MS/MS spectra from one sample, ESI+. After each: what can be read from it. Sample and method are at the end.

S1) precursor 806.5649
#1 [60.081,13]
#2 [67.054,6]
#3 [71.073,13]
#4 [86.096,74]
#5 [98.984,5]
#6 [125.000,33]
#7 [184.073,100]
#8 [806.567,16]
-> phosphatidylcholine; PC 38:6; C46H80NO8P; [M+H]+. Observed at 853 s.
Assigned peaks: 806.567 = C46H81NO8P+ (precursor); 184.073 = C5H15NO4P+; 125.000 = C2H6O4P+; 98.984 = H4O4P+; 86.096 = C5H12N+; 67.054 = C5H7+; 60.081 = C3H10N+

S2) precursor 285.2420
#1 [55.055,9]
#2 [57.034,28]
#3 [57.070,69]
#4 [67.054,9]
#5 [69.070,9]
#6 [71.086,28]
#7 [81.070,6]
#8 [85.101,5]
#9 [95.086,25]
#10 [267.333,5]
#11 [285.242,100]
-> The ion is C17H33O3+. Class: Glycerolipids. Observed at 853 s.
Assigned peaks: 285.242 = C17H33O3+ (precursor); 95.086 = C7H11+ (C10H22O3 lost); 85.101 = C6H13+; 81.070 = C6H9+; 71.086 = C5H11+; 69.070 = C5H9+; 67.054 = C5H7+; 57.070 = C4H9+; 57.034 = C3H5O+; 55.055 = C4H7+

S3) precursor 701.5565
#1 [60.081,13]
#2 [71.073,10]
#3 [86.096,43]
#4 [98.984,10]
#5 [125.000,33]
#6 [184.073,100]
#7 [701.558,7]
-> Lipid: SM 34:2;O2 (C39H77N2O6P, [M+H]+). Observed at 862 s.
Assigned peaks: 701.558 = C39H78N2O6P+ (precursor); 184.073 = C5H15NO4P+; 125.000 = C2H6O4P+; 98.984 = H4O4P+; 86.096 = C5H12N+; 60.081 = C3H10N+

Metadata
Organism: Homo sapiens
Acquired on: Q Exactive
Material: plasma
Clinical group: first episode psychosis
Data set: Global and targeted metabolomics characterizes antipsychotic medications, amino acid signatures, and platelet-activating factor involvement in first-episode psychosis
